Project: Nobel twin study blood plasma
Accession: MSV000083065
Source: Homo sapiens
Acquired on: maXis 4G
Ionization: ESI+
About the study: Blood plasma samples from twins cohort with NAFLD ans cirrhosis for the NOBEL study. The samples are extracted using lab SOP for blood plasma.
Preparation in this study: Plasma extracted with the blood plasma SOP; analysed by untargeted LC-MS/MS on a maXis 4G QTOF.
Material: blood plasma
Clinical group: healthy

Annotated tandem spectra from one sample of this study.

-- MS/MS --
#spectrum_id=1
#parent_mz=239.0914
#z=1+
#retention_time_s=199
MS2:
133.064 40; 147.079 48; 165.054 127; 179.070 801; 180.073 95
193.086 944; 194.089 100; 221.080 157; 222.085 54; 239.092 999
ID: The ion is C12H15O5+. Confidence 1.00.
Peaks: 133.064 C9H9O+ | 165.054 C9H9O3+ (C3H6O2 lost) | 179.070 C10H11O3+ (C2H4O2 lost) | 193.086 C11H13O3+ (CH2O2 lost) | 221.080 C12H13O4+ (H2O lost) | 239.092 C12H15O5+ precursor

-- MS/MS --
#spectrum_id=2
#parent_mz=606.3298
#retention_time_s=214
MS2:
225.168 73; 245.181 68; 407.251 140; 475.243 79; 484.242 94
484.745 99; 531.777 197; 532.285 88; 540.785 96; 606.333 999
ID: No confident match or formula.

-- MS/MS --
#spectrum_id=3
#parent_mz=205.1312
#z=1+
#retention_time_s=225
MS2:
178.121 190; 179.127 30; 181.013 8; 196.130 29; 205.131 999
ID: The ion is C10H18N2NaO+. Confidence 0.94.
Peaks: 178.121 C9H17NNaO+ (HCN lost) | 205.131 C10H18N2NaO+ precursor

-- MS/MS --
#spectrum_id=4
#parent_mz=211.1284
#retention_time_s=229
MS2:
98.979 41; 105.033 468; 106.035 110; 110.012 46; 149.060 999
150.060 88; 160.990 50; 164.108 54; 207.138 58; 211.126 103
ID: Not annotated.

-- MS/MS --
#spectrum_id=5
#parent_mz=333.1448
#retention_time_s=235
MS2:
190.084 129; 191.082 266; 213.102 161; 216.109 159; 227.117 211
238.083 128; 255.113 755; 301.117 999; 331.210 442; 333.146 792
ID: Unknown.

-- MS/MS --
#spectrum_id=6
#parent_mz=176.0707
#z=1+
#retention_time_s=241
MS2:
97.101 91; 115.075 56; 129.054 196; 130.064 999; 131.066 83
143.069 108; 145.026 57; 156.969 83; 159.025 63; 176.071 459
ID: C10H10NO2+; most likely C10H9NO2 as [M+H]+. No structure assigned. Confidence 0.90.
Peaks: 130.064 C9H8N+ (CH2O2 lost) | 176.071 C10H10NO2+ precursor
Possible structures for C10H9NO2 [M+H]+ (probability): 13% Indole-3-acetic acid, O=C(O)Cc1c[nH]c2ccccc12 | 87% not listed

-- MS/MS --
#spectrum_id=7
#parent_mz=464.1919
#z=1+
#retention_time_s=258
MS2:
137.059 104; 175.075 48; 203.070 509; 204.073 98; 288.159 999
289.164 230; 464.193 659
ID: C23H30NO9+; most likely C23H29NO9 as [M+H]+. No structure assigned. Likely class: Organooxygen compounds. Confidence 0.96.
Peaks: 137.059 C8H9O2+ | 175.075 C11H11O2+ | 203.070 C12H11O3+ | 288.159 C17H22NO3+ | 464.193 C23H30NO9+ precursor
Possible structures for C23H29NO9 [M+H]+ (probability): 21% COc1cc(C=CC=CC(=O)N2CCCCC2)ccc1OC1OC(C(=O)O)C(O)C(O)C1O (in silico) | 3% COc1ccc(C=CC=CC(=O)N2CCCCC2)cc1OC1OC(C(=O)O)C(O)C(O)C1O (in silico) | 76% not listed

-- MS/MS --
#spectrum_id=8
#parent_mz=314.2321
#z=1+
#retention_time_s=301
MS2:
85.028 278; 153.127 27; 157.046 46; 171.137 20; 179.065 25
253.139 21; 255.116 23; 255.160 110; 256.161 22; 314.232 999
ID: The ion is C17H32NO4+. Likely class: Fatty Acyls. Confidence 0.99.
Peaks: 85.028 C4H5O2+ | 153.127 C10H17O+ | 171.137 C10H19O2+ | 314.232 C17H32NO4+ precursor

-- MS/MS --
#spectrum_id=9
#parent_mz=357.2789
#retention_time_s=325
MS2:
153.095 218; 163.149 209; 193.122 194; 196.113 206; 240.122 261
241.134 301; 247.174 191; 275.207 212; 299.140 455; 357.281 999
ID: No annotation.

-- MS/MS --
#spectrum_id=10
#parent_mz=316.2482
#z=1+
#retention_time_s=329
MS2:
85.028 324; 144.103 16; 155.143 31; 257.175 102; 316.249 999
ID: Level 3: CAR 10:0 | C17H33NO4 | [M+H]+.
Peaks: 85.028 C4H5O2+ | 155.143 C10H19O+ | 257.175 C14H25O4+ (C3H9N lost) | 316.249 C17H34NO4+ precursor

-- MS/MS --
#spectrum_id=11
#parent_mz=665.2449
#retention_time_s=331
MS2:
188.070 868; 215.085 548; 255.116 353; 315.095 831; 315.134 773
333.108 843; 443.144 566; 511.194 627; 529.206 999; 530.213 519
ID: No confident match or formula.

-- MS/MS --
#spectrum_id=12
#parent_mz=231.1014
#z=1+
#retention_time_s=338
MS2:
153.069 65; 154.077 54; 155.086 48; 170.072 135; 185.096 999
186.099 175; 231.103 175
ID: The ion is C14H15O3+. Likely class: Naphthalenes. Confidence 1.00.
Peaks: 153.069 C12H9+ (C2H6O3 lost) | 155.086 C12H11+ (C2H4O3 lost) | 170.072 C12H10O+• | 185.096 C13H13O+ (CH2O2 lost) | 231.103 C14H15O3+ precursor

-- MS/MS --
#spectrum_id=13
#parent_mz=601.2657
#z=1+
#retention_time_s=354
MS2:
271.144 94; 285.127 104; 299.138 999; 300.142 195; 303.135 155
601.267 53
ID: The ion is C33H37N4O7+. Likely class: Tetrapyrroles and derivatives. Confidence 0.95.
Peaks: 271.144 C16H19N2O2+ | 285.127 C21H17O+ | 299.138 C17H19N2O3+ | 303.135 C19H17N3O+• | 601.267 C33H37N4O7+ precursor

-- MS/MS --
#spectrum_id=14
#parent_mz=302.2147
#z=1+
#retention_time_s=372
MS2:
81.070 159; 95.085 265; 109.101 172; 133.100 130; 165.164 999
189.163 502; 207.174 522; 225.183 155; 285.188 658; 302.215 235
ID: The ion is C16H32NO2S+. Likely class: Fatty Acyls. Confidence 0.97.
Peaks: 81.070 C6H9+ | 95.085 C7H11+ | 109.101 C8H13+ | 165.164 C12H21+ | 189.163 C14H21+ | 207.174 C14H23O+ (C2H9NOS lost) | 285.188 C16H29O2S+ (NH3 lost) | 302.215 C16H32NO2S+ precursor

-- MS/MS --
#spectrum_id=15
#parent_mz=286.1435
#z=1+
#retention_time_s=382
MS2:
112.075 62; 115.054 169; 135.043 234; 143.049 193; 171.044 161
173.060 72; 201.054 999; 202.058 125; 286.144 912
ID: [M+H]+, C17H19NO3, O=C(C=CC=Cc1ccc2c(c1)OCO2)N1CCCCC1, Piperine [level 2] A positional isomer or stereoisomer could give the same spectrum. (Alkaloids and derivatives).
Peaks: 112.075 C6H10NO+ | 115.054 C9H7+ | 135.043 C8H7O2+ | 143.049 C10H7O+ | 171.044 C11H7O2+ | 173.060 C11H9O2+ | 201.054 C12H9O3+ (C5H11N lost) | 286.144 C17H20NO3+ precursor

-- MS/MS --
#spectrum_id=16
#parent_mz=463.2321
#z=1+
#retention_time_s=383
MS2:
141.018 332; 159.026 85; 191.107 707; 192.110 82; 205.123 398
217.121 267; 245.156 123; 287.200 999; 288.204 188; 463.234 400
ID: The ion is C25H35O8+. Confidence 0.98.
Peaks: 141.018 C6H5O4+ | 191.107 C12H15O2+ | 205.123 C13H17O2+ | 287.200 C19H27O2+ | 463.234 C25H35O8+ precursor

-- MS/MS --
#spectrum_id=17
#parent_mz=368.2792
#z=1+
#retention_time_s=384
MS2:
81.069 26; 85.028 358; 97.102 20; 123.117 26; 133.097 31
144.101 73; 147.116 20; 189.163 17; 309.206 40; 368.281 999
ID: [M+H]+ of CAR 14:2, C21H37NO4 (rule-based lipid annotation). Double-bond position and branching are not determined.
Peaks: 81.069 C6H9+ | 85.028 C4H5O2+ | 97.102 C7H13+ | 123.117 C9H15+ | 147.116 C11H15+ | 189.163 C14H21+ | 309.206 C18H29O4+ (C3H9N lost)

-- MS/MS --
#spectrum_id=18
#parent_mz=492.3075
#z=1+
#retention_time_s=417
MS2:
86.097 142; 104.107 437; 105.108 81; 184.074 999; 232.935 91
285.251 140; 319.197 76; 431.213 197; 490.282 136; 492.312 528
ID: [M+H]+ of LPC 16:2, C24H46NO7P (rule-based lipid annotation). The chain is known only by its carbons and double bonds.
Peaks: 86.097 C5H12N+ | 104.107 C5H14NO+ | 492.312 C24H47NO7P+ precursor

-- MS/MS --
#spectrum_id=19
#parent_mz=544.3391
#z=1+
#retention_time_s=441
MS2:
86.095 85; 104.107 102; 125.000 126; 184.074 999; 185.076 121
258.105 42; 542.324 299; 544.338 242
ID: Fragments are those of a lysophosphatidylcholine. Mass fits LPC 20:4, C28H50NO7P, as [M+H]+. Double-bond position and branching are not determined.
Peaks: 104.107 C5H14NO+ | 125.000 C2H6O4P+ | 184.074 C5H15NO4P+ | 544.338 C28H51NO7P+ precursor

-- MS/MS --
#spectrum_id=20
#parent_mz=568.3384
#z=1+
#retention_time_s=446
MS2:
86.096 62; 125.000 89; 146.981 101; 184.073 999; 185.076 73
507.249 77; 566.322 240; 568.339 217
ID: The ion is C30H51NO7P+. Likely class: Glycerophospholipids. Confidence 0.99.
Peaks: 86.096 C5H12N+ | 125.000 C2H6O4P+ | 184.073 C5H15NO4P+ | 568.339 C30H51NO7P+ precursor

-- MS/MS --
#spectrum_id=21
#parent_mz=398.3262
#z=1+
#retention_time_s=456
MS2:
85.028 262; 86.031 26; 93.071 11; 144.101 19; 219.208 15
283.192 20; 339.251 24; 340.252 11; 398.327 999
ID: Level 3: CAR 16:1 | C23H43NO4 | [M+H]+.
Peaks: 85.028 C4H5O2+ | 398.327 C23H44NO4+ precursor

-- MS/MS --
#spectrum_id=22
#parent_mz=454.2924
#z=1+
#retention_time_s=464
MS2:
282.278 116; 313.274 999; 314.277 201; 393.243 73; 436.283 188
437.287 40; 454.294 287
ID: Fragments are those of a lysophosphatidylethanolamine. Mass fits LPE 16:0, C21H44NO7P, as [M+H]+.
Peaks: 282.278 C18H36NO+ | 313.274 C19H37O3+ | 436.283 C21H43NO6P+ (H2O lost) | 454.294 C21H45NO7P+ precursor

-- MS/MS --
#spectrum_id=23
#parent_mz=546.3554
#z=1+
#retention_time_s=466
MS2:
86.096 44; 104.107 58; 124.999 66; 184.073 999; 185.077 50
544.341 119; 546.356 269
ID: Fragments are those of a lysophosphatidylcholine. Mass fits LPC 20:3, C28H52NO7P, as [M+H]+. Double-bond position and branching are not determined.
Peaks: 86.096 C5H12N+ | 104.107 C5H14NO+ | 124.999 C2H6O4P+ | 184.073 C5H15NO4P+ | 546.356 C28H53NO7P+ precursor

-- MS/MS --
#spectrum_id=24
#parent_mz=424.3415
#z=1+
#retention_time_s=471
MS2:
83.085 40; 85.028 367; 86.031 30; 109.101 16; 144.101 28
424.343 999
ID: The ion is C25H46NO4+. Likely class: Fatty Acyls. Confidence 1.00.
Peaks: 83.085 C6H11+ | 85.028 C4H5O2+ | 109.101 C8H13+ | 144.101 C7H14NO2+ | 424.343 C25H46NO4+ precursor

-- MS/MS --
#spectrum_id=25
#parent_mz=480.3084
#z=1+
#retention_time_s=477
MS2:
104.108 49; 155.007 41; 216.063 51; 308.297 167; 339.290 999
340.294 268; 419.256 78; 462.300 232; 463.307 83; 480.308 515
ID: LPE 18:1, C23H46NO7P, [M+H]+; lysophosphatidylethanolamine by its class-specific fragments.
Peaks: 216.063 C5H15NO6P+ | 339.290 C21H39O3+ | 419.256 C21H40O6P+ (C2H7NO lost) | 480.308 C23H47NO7P+ precursor

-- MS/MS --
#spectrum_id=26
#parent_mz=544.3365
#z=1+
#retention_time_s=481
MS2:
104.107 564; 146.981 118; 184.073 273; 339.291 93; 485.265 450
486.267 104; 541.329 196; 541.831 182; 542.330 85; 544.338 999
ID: C26H52NNaO7P+; most likely C26H52NO7P as [M+Na]+. No structure assigned. Likely class: Glycerophospholipids. Confidence 0.96.
Peaks: 104.107 C5H14NO+ | 146.981 C2H5NaO4P+ | 339.291 C24H37N+• | 485.265 C23H43NaO7P+ (C3H9N lost) | 544.338 C26H52NNaO7P+ precursor

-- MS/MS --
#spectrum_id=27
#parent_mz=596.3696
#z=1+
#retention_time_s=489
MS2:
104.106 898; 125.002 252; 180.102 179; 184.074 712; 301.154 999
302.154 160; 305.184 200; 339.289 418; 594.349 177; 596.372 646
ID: Fragments are those of a lysophosphatidylcholine. Mass fits LPC 24:6, C32H54NO7P, as [M+H]+. Double-bond position and branching are not determined.
Peaks: 104.106 C5H14NO+ | 180.102 C10H14NO2+ | 184.074 C5H15NO4P+ | 302.154 C21H20NO+ | 339.289 C21H39O3+ | 596.372 C32H55NO7P+ precursor

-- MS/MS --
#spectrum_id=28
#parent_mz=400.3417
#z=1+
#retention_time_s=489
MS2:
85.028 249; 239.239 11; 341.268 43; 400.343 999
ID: acylcarnitine; CAR 16:0; C23H45NO4; [M+H]+. Branching and the place of the chain on the backbone are not determined.
Peaks: 85.028 C4H5O2+ | 341.268 C20H37O4+ (C3H9N lost) | 400.343 C23H46NO4+ precursor

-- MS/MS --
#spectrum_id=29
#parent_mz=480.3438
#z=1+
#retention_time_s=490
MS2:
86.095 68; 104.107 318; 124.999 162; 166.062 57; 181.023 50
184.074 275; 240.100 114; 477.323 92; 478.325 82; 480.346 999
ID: C24H51NO6P+; most likely C24H50NO6P as [M+H]+. No structure assigned. Likely class: Glycerophospholipids. Confidence 0.93.
Peaks: 104.107 C5H14NO+ | 124.999 C2H6O4P+ | 166.062 C5H13NO3P+ | 184.074 C5H15NO4P+ | 240.100 C8H19NO5P+ | 480.346 C24H51NO6P+ precursor

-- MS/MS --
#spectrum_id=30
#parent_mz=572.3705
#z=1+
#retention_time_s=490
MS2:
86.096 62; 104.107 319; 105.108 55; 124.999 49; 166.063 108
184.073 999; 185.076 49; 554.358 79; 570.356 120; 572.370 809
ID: [M+H]+ of LPC 22:4, C30H54NO7P (rule-based lipid annotation).
Peaks: 86.096 C5H12N+ | 104.107 C5H14NO+ | 124.999 C2H6O4P+ | 166.063 C5H13NO3P+ | 184.073 C5H15NO4P+ | 554.358 C30H53NO6P+ (H2O lost) | 572.370 C30H55NO7P+ precursor

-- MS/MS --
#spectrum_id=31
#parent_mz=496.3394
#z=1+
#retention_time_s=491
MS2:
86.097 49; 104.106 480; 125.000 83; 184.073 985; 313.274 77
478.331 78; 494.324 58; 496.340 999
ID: lysophosphatidylcholine; LPC 16:0; C24H50NO7P; [M+H]+. The spectrum gives chain length, not branching or attachment site.
Peaks: 86.097 C5H12N+ | 104.106 C5H14NO+ | 125.000 C2H6O4P+ | 184.073 C5H15NO4P+ | 313.274 C19H37O3+ | 496.340 C24H51NO7P+ precursor

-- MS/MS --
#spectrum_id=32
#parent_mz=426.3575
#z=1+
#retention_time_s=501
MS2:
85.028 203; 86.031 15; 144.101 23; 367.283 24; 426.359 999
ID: [M+H]+ of CAR 18:1, C25H47NO4; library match, given at the level the spectrum supports. Compound class: acylcarnitine.
Peaks: 85.028 C4H5O2+ | 144.101 C7H14NO2+ | 367.283 C22H39O4+ (C3H9N lost) | 426.359 C25H48NO4+ precursor

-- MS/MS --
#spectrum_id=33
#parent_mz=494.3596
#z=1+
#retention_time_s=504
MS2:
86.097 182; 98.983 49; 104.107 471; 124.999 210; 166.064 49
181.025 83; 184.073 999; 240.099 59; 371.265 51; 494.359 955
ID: C25H53NO6P+; most likely C25H52NO6P as [M+H]+. No structure assigned. Likely class: Glycerophospholipids. Confidence 0.95.
Peaks: 86.097 C5H12N+ | 98.983 H4O4P+ | 104.107 C5H14NO+ | 124.999 C2H6O4P+ | 181.025 C5H10O5P+ | 184.073 C5H15NO4P+ | 240.099 C8H19NO5P+ | 494.359 C25H53NO6P+ precursor

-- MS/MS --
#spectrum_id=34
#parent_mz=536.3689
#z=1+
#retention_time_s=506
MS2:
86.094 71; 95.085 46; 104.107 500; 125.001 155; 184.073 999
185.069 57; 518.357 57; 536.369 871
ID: lysophosphatidylcholine; LPC 19:1; C27H54NO7P; [M+H]+. The chain is known only by its carbons and double bonds.
Peaks: 95.085 C7H11+ | 104.107 C5H14NO+ | 184.073 C5H15NO4P+ | 536.369 C27H55NO7P+ precursor

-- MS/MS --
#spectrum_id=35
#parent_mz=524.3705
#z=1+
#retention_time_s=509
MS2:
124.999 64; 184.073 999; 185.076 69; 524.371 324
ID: The ion is C26H55NO7P+. Likely class: Glycerophospholipids. Confidence 1.00.
Peaks: 124.999 C2H6O4P+ | 184.073 C5H15NO4P+ | 524.371 C26H55NO7P+ precursor

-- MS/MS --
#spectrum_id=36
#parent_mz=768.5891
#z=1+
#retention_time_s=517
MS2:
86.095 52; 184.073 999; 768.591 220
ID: ether phosphatidylcholine; PC O-36:4; C44H82NO7P; [M+H]+.
Peaks: 184.073 C5H15NO4P+ | 768.591 C44H83NO7P+ precursor

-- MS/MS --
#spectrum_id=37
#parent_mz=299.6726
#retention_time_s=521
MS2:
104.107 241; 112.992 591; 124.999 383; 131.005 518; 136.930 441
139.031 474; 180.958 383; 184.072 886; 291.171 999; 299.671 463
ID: Unassigned.

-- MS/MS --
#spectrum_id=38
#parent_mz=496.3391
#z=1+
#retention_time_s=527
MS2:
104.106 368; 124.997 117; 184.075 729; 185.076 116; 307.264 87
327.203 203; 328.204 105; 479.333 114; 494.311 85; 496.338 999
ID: [M+H]+ of LPC 16:0, C24H50NO7P (rule-based lipid annotation). Branching and the place of the chain on the backbone are not determined.
Peaks: 104.106 C5H14NO+ | 184.075 C12H10NO+ | 496.338 C24H51NO7P+ precursor
